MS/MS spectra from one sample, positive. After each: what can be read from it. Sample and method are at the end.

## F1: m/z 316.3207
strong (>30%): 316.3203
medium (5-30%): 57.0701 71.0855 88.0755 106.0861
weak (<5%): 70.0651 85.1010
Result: Composition C19H42NO2+; not identified further. RT 9.7 min.
Fragment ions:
316.3203 = precursor
85.1010 = C6H13+
71.0855 = C5H11+
57.0701 = C4H9+

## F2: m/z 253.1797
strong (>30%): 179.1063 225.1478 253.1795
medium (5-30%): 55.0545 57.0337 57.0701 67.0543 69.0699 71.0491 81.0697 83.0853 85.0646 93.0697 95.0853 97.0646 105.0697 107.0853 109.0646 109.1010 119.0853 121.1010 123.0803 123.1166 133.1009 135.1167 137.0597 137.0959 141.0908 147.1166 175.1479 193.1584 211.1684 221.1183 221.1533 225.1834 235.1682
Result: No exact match. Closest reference: 2-Methyl-6-methylidene-9-propan-2-yl-11-oxatricyclo[6.2.1.01,5]undecan-8-ol, C=C1CC2(O)OC3(CC2C(C)C)C(C)CCC13 ([M+H-H2O]+ 219.1743), shifted by +34.0055 (+H2O2). Ion formula C15H25O3+. The scaffold is a hypothesis. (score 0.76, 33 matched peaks). RT 9.7 min.
Fragment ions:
253.1795 = precursor
235.1682 = C15H23O2+ loss of H2O
225.1834 = C14H25O2+ loss of CO
225.1478 = C13H21O3+ loss of C2H4
179.1063 = C11H15O2+ loss of C4H10O
175.1479 = C13H19+ loss of C2H6O3
147.1166 = C11H15+
141.0908 = C8H13O2+
137.0959 = C9H13O+
135.1167 = C10H15+
133.1009 = C10H13+
123.1166 = C9H15+
123.0803 = C8H11O+
121.1010 = C9H13+
119.0853 = C9H11+
109.1010 = C8H13+
109.0646 = C7H9O+
107.0853 = C8H11+
105.0697 = C8H9+
97.0646 = C6H9O+
95.0853 = C7H11+
93.0697 = C7H9+
85.0646 = C5H9O+
83.0853 = C6H11+
81.0697 = C6H9+
71.0491 = C4H7O+
69.0699 = C5H9+
67.0543 = C5H7+
57.0701 = C4H9+
55.0545 = C4H7+

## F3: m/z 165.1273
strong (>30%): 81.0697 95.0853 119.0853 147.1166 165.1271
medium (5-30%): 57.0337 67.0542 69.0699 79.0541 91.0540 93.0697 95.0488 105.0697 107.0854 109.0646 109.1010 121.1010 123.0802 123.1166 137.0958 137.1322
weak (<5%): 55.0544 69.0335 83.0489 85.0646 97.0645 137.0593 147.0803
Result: Composition C11H17O+; not identified further. Likely class: Organooxygen compounds. RT 9.7 min.
Fragment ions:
165.1271 = precursor
147.1166 = C11H15+ loss of H2O
137.1322 = C10H17+ loss of CO
137.0958 = C9H13O+ loss of C2H4
123.1166 = C9H15+ loss of C2H2O
123.0802 = C8H11O+ loss of C3H6
121.1010 = C9H13+ loss of C2H4O
119.0853 = C9H11+ loss of C2H6O
109.1010 = C8H13+ loss of C3H4O
109.0646 = C7H9O+ loss of C4H8
107.0854 = C8H11+ loss of C3H6O
105.0697 = C8H9+ loss of C3H8O
97.0645 = C6H9O+ loss of C5H8
95.0853 = C7H11+ loss of C4H6O
95.0488 = C6H7O+ loss of C5H10
93.0697 = C7H9+ loss of C4H8O
91.0540 = C7H7+ loss of C4H10O
85.0646 = C5H9O+ loss of C6H8
83.0489 = C5H7O+ loss of C6H10
81.0697 = C6H9+ loss of C5H8O
79.0541 = C6H7+ loss of C5H10O
69.0699 = C5H9+ loss of C6H8O
69.0335 = C4H5O+ loss of C7H12
67.0542 = C5H7+ loss of C6H10O
57.0337 = C3H5O+
55.0544 = C4H7+

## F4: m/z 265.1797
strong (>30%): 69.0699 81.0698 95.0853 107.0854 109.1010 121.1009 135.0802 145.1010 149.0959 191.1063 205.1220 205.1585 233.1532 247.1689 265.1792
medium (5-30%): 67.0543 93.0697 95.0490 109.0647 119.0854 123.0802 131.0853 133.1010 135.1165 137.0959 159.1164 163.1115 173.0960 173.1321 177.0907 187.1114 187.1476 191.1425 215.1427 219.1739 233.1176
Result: Level 3: related to the [M+H-H2O]+ ion of Walleminone, C=C1CC(O)C(O)C(C)C(=O)CC2C1CC2(C)C, with +CH2O (+30.0106 Da). Ion formula C16H25O3+. The formula is firmer than the structure. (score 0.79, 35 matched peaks). RT 9.7 min.
Fragment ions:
265.1792 = precursor
247.1689 = C16H23O2+ loss of H2O
219.1739 = C15H23O+ loss of CH2O2
205.1585 = C14H21O+ loss of C2H4O2
205.1220 = C13H17O2+ loss of C3H8O
191.1425 = C13H19O+ loss of C3H6O2
191.1063 = C12H15O2+ loss of C4H10O
187.1114 = C13H15O+ loss of C3H10O2
177.0907 = C11H13O2+ loss of C5H12O
173.1321 = C13H17+ loss of C3H8O3
163.1115 = C11H15O+
159.1164 = C12H15+
149.0959 = C10H13O+
145.1010 = C11H13+
137.0959 = C9H13O+
135.1165 = C10H15+
135.0802 = C9H11O+
133.1010 = C10H13+
131.0853 = C10H11+
123.0802 = C8H11O+
121.1009 = C9H13+
119.0854 = C9H11+
109.1010 = C8H13+
109.0647 = C7H9O+
107.0854 = C8H11+
95.0853 = C7H11+
93.0697 = C7H9+
81.0698 = C6H9+
69.0699 = C5H9+
67.0543 = C5H7+

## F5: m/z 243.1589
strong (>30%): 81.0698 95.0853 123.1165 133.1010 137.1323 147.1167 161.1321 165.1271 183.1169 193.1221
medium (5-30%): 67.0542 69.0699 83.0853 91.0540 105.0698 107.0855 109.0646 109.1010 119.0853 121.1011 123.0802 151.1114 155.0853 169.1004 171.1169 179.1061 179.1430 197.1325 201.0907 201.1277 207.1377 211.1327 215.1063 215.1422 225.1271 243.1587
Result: Composition C13H23O4+; not identified further. RT 9.7 min.
Fragment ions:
243.1587 = precursor
211.1327 = C12H19O3+ loss of CH4O
207.1377 = C13H19O2+ loss of 2 H2O
193.1221 = C12H17O2+ loss of CH6O2
179.1430 = C12H19O+ loss of CH2O2 + H2O
179.1061 = C11H15O2+ loss of C2H8O2
171.1169 = C13H15+ loss of H8O4
165.1271 = C11H17O+ loss of C2H6O3
161.1321 = C12H17+ loss of CH6O4
155.0853 = C12H11+ loss of CH12O4
151.1114 = C10H15O+ loss of C3H8O3
147.1167 = C11H15+ loss of C2H8O4
137.1323 = C10H17+
133.1010 = C10H13+
123.1165 = C9H15+
123.0802 = C8H11O+
121.1011 = C9H13+
119.0853 = C9H11+
109.1010 = C8H13+
109.0646 = C7H9O+
107.0855 = C8H11+
105.0698 = C8H9+
95.0853 = C7H11+
91.0540 = C7H7+
83.0853 = C6H11+
81.0698 = C6H9+
69.0699 = C5H9+
67.0542 = C5H7+

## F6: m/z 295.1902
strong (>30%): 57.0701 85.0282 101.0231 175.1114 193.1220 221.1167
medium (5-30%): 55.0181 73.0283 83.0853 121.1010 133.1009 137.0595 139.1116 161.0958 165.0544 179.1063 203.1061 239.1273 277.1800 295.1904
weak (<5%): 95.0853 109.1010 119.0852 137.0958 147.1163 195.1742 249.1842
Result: C17H27O4+; most likely C17H26O4 as [M+H]+. No structure assigned. RT 9.6 min.
Fragment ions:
295.1904 = precursor
277.1800 = C17H25O3+ loss of H2O
249.1842 = C16H25O2+ loss of CH2O2
239.1273 = C13H19O4+ loss of C4H8
221.1167 = C13H17O3+ loss of C4H10O
195.1742 = C13H23O+
193.1220 = C12H17O2+
179.1063 = C11H15O2+
175.1114 = C12H15O+
165.0544 = C9H9O3+
161.0958 = C11H13O+
147.1163 = C11H15+
139.1116 = C9H15O+
137.0958 = C9H13O+
137.0595 = C8H9O2+
133.1009 = C10H13+
121.1010 = C9H13+
119.0852 = C9H11+
109.1010 = C8H13+
101.0231 = C4H5O3+
95.0853 = C7H11+
85.0282 = C4H5O2+
83.0853 = C6H11+
73.0283 = C3H5O2+
57.0701 = C4H9+
55.0181 = C3H3O+

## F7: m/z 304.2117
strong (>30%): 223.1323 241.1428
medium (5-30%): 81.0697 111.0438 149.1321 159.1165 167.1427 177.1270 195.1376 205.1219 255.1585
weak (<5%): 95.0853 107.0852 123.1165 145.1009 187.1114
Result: C15H30NO5+; most likely C15H26O5 as [M+NH4]+. No structure assigned. RT 9.8 min.
Fragment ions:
255.1585 = C14H23O4+ loss of CH7NO
241.1428 = C13H21O4+ loss of C2H9NO
223.1323 = C13H19O3+ loss of C2H11NO2
205.1219 = C13H17O2+ loss of C2H13NO3
195.1376 = C12H19O2+
187.1114 = C13H15O+
177.1270 = C12H17O+
167.1427 = C11H19O+
159.1165 = C12H15+
149.1321 = C11H17+
145.1009 = C11H13+
123.1165 = C9H15+
111.0438 = C6H7O2+
107.0852 = C8H11+
95.0853 = C7H11+
81.0697 = C6H9+

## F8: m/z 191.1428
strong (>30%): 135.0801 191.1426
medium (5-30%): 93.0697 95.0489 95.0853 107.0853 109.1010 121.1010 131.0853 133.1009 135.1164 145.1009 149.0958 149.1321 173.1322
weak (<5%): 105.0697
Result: Composition C13H19O+; not identified further. RT 9.7 min.
Fragment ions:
191.1426 = precursor
173.1322 = C13H17+ loss of H2O
149.1321 = C11H17+ loss of C2H2O
149.0958 = C10H13O+ loss of C3H6
145.1009 = C11H13+ loss of C2H6O
135.1164 = C10H15+ loss of C3H4O
135.0801 = C9H11O+ loss of C4H8
133.1009 = C10H13+ loss of C3H6O
131.0853 = C10H11+ loss of C3H8O
121.1010 = C9H13+ loss of C4H6O
109.1010 = C8H13+ loss of C5H6O
107.0853 = C8H11+ loss of C5H8O
105.0697 = C8H9+ loss of C5H10O
95.0853 = C7H11+ loss of C6H8O
95.0489 = C6H7O+ loss of C7H12
93.0697 = C7H9+ loss of C6H10O

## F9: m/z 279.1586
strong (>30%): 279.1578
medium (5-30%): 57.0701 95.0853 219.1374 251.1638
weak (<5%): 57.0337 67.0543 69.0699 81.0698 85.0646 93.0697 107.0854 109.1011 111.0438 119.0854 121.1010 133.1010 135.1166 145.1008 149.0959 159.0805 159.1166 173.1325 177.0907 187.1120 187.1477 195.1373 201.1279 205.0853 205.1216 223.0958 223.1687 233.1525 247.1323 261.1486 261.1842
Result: Composition C16H23O4+; not identified further. RT 9.7 min.
Fragment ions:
279.1578 = precursor
261.1486 = C16H21O3+ loss of H2O
251.1638 = C15H23O3+ loss of CO
247.1323 = C15H19O3+ loss of CH4O
233.1525 = C15H21O2+ loss of CH2O2
223.1687 = C14H23O2+ loss of C2O2
223.0958 = C12H15O4+ loss of C4H8
219.1374 = C14H19O2+ loss of C2H4O2
205.1216 = C13H17O2+ loss of C3H6O2
205.0853 = C12H13O3+ loss of C4H10O
195.1373 = C12H19O2+ loss of C4H4O2
187.1477 = C14H19+ loss of C2H4O4
187.1120 = C13H15O+ loss of C3H8O3
177.0907 = C11H13O2+
173.1325 = C13H17+
159.1166 = C12H15+
159.0805 = C11H11O+
149.0959 = C10H13O+
145.1008 = C11H13+
135.1166 = C10H15+
133.1010 = C10H13+
121.1010 = C9H13+
119.0854 = C9H11+
111.0438 = C6H7O2+
109.1011 = C8H13+
107.0854 = C8H11+
95.0853 = C7H11+
93.0697 = C7H9+
85.0646 = C5H9O+
81.0698 = C6H9+
69.0699 = C5H9+
67.0543 = C5H7+
57.0701 = C4H9+
57.0337 = C3H5O+

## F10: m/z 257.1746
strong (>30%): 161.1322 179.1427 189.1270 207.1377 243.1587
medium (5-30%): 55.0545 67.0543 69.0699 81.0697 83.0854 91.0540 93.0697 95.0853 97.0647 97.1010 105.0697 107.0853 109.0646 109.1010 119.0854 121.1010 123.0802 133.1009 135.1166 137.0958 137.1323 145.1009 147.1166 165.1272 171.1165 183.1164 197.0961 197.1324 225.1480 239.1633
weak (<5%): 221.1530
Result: Composition C14H25O4+; not identified further. RT 9.7 min.
Fragment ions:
243.1587 = C13H23O4+ loss of CH2
239.1633 = C14H23O3+ loss of H2O
225.1480 = C13H21O3+ loss of CH4O
221.1530 = C14H21O2+ loss of 2 H2O
207.1377 = C13H19O2+ loss of CH6O2
189.1270 = C13H17O+ loss of CH8O3
179.1427 = C12H19O+ loss of C2H6O3
171.1165 = C13H15+ loss of CH10O4
165.1272 = C11H17O+ loss of C3H8O3
161.1322 = C12H17+ loss of C2H8O4
147.1166 = C11H15+
145.1009 = C11H13+
137.1323 = C10H17+
137.0958 = C9H13O+
135.1166 = C10H15+
133.1009 = C10H13+
123.0802 = C8H11O+
121.1010 = C9H13+
119.0854 = C9H11+
109.1010 = C8H13+
109.0646 = C7H9O+
107.0853 = C8H11+
105.0697 = C8H9+
97.1010 = C7H13+
97.0647 = C6H9O+
95.0853 = C7H11+
93.0697 = C7H9+
91.0540 = C7H7+
83.0854 = C6H11+
81.0697 = C6H9+
69.0699 = C5H9+
67.0543 = C5H7+
55.0545 = C4H7+

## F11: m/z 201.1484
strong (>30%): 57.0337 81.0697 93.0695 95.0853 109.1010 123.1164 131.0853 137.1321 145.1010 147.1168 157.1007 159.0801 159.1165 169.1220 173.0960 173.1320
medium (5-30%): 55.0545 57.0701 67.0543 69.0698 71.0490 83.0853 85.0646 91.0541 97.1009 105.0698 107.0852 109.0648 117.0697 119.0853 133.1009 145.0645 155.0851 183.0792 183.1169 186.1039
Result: Composition C11H21O3+; not identified further. Possibly formed in the source. RT 9.7 min.
Fragment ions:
169.1220 = C10H17O2+ loss of CH4O
147.1168 = C11H15+ loss of 3 H2O
137.1321 = C10H17+ loss of CH2O2 + H2O
133.1009 = C10H13+ loss of CH8O3
131.0853 = C10H11+ loss of CH10O3
123.1164 = C9H15+ loss of C2H6O3
119.0853 = C9H11+ loss of C2H10O3
117.0697 = C9H9+ loss of C2H12O3
109.1010 = C8H13+ loss of C3H8O3
109.0648 = C7H9O+ loss of C4H12O2
107.0852 = C8H11+ loss of C3H10O3
105.0698 = C8H9+ loss of C3H12O3
97.1009 = C7H13+
95.0853 = C7H11+
93.0695 = C7H9+
91.0541 = C7H7+
85.0646 = C5H9O+
83.0853 = C6H11+
81.0697 = C6H9+
71.0490 = C4H7O+
69.0698 = C5H9+
67.0543 = C5H7+
57.0701 = C4H9+
57.0337 = C3H5O+
55.0545 = C4H7+

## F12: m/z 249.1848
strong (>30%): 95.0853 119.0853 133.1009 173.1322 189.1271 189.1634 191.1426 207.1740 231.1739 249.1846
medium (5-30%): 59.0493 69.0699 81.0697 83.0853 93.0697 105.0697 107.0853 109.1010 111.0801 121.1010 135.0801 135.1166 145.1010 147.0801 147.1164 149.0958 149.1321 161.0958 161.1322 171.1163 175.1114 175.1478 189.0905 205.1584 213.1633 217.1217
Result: Composition C16H25O2+; not identified further. RT 9.8 min.
Fragment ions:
249.1846 = precursor
231.1739 = C16H23O+ loss of H2O
213.1633 = C16H21+ loss of 2 H2O
207.1740 = C14H23O+ loss of C2H2O
205.1584 = C14H21O+ loss of C2H4O
191.1426 = C13H19O+ loss of C3H6O
189.1634 = C14H21+ loss of C2H4O2
189.1271 = C13H17O+ loss of C3H8O
175.1478 = C13H19+ loss of C3H6O2
175.1114 = C12H15O+ loss of C4H10O
173.1322 = C13H17+ loss of C3H8O2
171.1163 = C13H15+ loss of C3H10O2
161.1322 = C12H17+ loss of C4H8O2
161.0958 = C11H13O+ loss of C5H12O
149.1321 = C11H17+
149.0958 = C10H13O+
147.1164 = C11H15+
147.0801 = C10H11O+
145.1010 = C11H13+
135.1166 = C10H15+
135.0801 = C9H11O+
133.1009 = C10H13+
121.1010 = C9H13+
119.0853 = C9H11+
111.0801 = C7H11O+
109.1010 = C8H13+
107.0853 = C8H11+
105.0697 = C8H9+
95.0853 = C7H11+
93.0697 = C7H9+
83.0853 = C6H11+
81.0697 = C6H9+
69.0699 = C5H9+
59.0493 = C3H7O+

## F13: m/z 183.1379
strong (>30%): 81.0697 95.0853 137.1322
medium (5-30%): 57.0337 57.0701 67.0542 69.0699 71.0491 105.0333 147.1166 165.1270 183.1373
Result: C11H19O2+; most likely C11H18O2 as [M+H]+. No structure assigned. RT 9.7 min.
Fragment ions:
183.1373 = precursor
165.1270 = C11H17O+ loss of H2O
147.1166 = C11H15+ loss of 2 H2O
137.1322 = C10H17+ loss of CH2O2
95.0853 = C7H11+ loss of C4H8O2
81.0697 = C6H9+
71.0491 = C4H7O+
69.0699 = C5H9+
67.0542 = C5H7+
57.0701 = C4H9+
57.0337 = C3H5O+

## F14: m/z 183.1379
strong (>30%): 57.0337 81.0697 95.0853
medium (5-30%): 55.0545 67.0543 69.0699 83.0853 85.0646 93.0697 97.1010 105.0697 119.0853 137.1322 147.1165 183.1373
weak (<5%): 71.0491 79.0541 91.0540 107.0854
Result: Composition C11H19O2+; not identified further. Possibly formed in the source. RT 9.6 min.
Fragment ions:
183.1373 = precursor
147.1165 = C11H15+ loss of 2 H2O
137.1322 = C10H17+ loss of CH2O2
119.0853 = C9H11+ loss of C2H8O2
107.0854 = C8H11+ loss of C3H8O2
105.0697 = C8H9+ loss of C3H10O2
97.1010 = C7H13+ loss of C4H6O2
95.0853 = C7H11+ loss of C4H8O2
93.0697 = C7H9+ loss of C4H10O2
91.0540 = C7H7+ loss of C4H12O2
85.0646 = C5H9O+ loss of C6H10O
83.0853 = C6H11+
81.0697 = C6H9+
79.0541 = C6H7+
71.0491 = C4H7O+
69.0699 = C5H9+
67.0543 = C5H7+
57.0337 = C3H5O+
55.0545 = C4H7+

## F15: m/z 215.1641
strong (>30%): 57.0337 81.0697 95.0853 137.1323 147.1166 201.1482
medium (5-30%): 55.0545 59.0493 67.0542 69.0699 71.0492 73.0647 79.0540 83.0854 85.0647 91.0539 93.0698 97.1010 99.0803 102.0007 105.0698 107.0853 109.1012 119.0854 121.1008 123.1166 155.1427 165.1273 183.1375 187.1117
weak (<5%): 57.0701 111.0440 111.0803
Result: C12H23O3+; most likely C12H22O3 as [M+H]+. No structure assigned. RT 9.6 min.
Fragment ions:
201.1482 = C11H21O3+ loss of CH2
183.1375 = C11H19O2+ loss of CH4O
165.1273 = C11H17O+ loss of CH6O2
155.1427 = C10H19O+ loss of C2H4O2
147.1166 = C11H15+ loss of CH8O3
137.1323 = C10H17+ loss of C2H6O3
123.1166 = C9H15+ loss of C3H8O3
121.1008 = C9H13+ loss of C3H10O3
119.0854 = C9H11+ loss of C3H12O3
111.0803 = C7H11O+
111.0440 = C6H7O2+
109.1012 = C8H13+
107.0853 = C8H11+
105.0698 = C8H9+
99.0803 = C6H11O+
97.1010 = C7H13+
95.0853 = C7H11+
93.0698 = C7H9+
91.0539 = C7H7+
85.0647 = C5H9O+
83.0854 = C6H11+
81.0697 = C6H9+
79.0540 = C6H7+
73.0647 = C4H9O+
71.0492 = C4H7O+
69.0699 = C5H9+
67.0542 = C5H7+
59.0493 = C3H7O+
57.0701 = C4H9+
57.0337 = C3H5O+
55.0545 = C4H7+

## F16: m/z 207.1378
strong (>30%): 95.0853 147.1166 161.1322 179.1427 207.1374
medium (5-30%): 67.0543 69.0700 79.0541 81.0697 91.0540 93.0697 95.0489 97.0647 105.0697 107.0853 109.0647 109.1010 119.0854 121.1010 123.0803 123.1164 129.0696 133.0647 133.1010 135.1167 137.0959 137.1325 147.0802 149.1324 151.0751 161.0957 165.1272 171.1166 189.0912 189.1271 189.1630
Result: Composition C13H19O2+; not identified further. RT 9.7 min.
Fragment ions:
207.1374 = precursor
189.1271 = C13H17O+ loss of H2O
179.1427 = C12H19O+ loss of CO
171.1166 = C13H15+ loss of 2 H2O
165.1272 = C11H17O+ loss of C2H2O
161.1322 = C12H17+ loss of CH2O2
161.0957 = C11H13O+ loss of C2H6O
151.0751 = C9H11O2+ loss of C4H8
149.1324 = C11H17+ loss of C2H2O2
147.1166 = C11H15+ loss of C2H4O2
147.0802 = C10H11O+ loss of C3H8O
137.1325 = C10H17+ loss of C3H2O2
137.0959 = C9H13O+ loss of C4H6O
135.1167 = C10H15+ loss of C3H4O2
133.1010 = C10H13+ loss of C3H6O2
133.0647 = C9H9O+ loss of C4H10O
129.0696 = C10H9+ loss of C3H10O2
123.1164 = C9H15+ loss of C4H4O2
123.0803 = C8H11O+ loss of C5H8O
121.1010 = C9H13+ loss of C4H6O2
119.0854 = C9H11+ loss of C4H8O2
109.1010 = C8H13+ loss of C5H6O2
109.0647 = C7H9O+ loss of C6H10O
107.0853 = C8H11+
105.0697 = C8H9+
97.0647 = C6H9O+
95.0853 = C7H11+
95.0489 = C6H7O+
93.0697 = C7H9+
91.0540 = C7H7+
81.0697 = C6H9+
79.0541 = C6H7+
69.0700 = C5H9+
67.0543 = C5H7+

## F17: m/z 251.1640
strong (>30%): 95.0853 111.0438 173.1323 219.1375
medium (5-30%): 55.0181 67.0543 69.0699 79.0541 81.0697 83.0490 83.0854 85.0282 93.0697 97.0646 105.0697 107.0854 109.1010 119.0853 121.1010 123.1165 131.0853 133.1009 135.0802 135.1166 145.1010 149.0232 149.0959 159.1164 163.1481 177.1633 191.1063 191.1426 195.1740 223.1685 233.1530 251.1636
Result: Composition C15H23O3+; not identified further. RT 9.7 min.
Fragment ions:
251.1636 = precursor
233.1530 = C15H21O2+ loss of H2O
223.1685 = C14H23O2+ loss of CO
219.1375 = C14H19O2+ loss of CH4O
195.1740 = C13H23O+ loss of C2O2
191.1426 = C13H19O+ loss of C2H4O2
191.1063 = C12H15O2+ loss of C3H8O
177.1633 = C13H21+ loss of C2H2O3
173.1323 = C13H17+ loss of C2H6O3
163.1481 = C12H19+ loss of C3H4O3
159.1164 = C12H15+ loss of C3H8O3
149.0959 = C10H13O+
145.1010 = C11H13+
135.1166 = C10H15+
135.0802 = C9H11O+
133.1009 = C10H13+
131.0853 = C10H11+
123.1165 = C9H15+
121.1010 = C9H13+
119.0853 = C9H11+
111.0438 = C6H7O2+
109.1010 = C8H13+
107.0854 = C8H11+
105.0697 = C8H9+
97.0646 = C6H9O+
95.0853 = C7H11+
93.0697 = C7H9+
85.0282 = C4H5O2+
83.0854 = C6H11+
83.0490 = C5H7O+
81.0697 = C6H9+
79.0541 = C6H7+
69.0699 = C5H9+
67.0543 = C5H7+
55.0181 = C3H3O+

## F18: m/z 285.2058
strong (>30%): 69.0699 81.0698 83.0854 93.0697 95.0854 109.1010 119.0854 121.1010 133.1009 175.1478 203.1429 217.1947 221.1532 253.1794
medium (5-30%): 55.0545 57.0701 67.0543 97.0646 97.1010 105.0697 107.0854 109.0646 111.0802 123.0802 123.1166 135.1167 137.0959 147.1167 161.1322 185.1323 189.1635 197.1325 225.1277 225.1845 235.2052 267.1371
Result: C16H29O4+; most likely C16H28O4 as [M+H]+. No structure assigned. RT 9.7 min.
Fragment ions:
253.1794 = C15H25O3+ loss of CH4O
225.1845 = C14H25O2+ loss of C2H4O2
221.1532 = C14H21O2+ loss of C2H8O2
203.1429 = C14H19O+ loss of C2H10O3
197.1325 = C15H17+ loss of CH12O4
189.1635 = C14H21+ loss of C2H8O4
185.1323 = C14H17+
175.1478 = C13H19+
147.1167 = C11H15+
137.0959 = C9H13O+
135.1167 = C10H15+
133.1009 = C10H13+
123.1166 = C9H15+
123.0802 = C8H11O+
121.1010 = C9H13+
119.0854 = C9H11+
111.0802 = C7H11O+
109.1010 = C8H13+
109.0646 = C7H9O+
107.0854 = C8H11+
105.0697 = C8H9+
97.1010 = C7H13+
97.0646 = C6H9O+
95.0854 = C7H11+
93.0697 = C7H9+
83.0854 = C6H11+
81.0698 = C6H9+
69.0699 = C5H9+
67.0543 = C5H7+
57.0701 = C4H9+
55.0545 = C4H7+

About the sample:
Source given for the study: environmental samples
Method: laboratory 16
Material: algae extract 15% in marine DOM
Extract: PPL solid-phase extraction
Data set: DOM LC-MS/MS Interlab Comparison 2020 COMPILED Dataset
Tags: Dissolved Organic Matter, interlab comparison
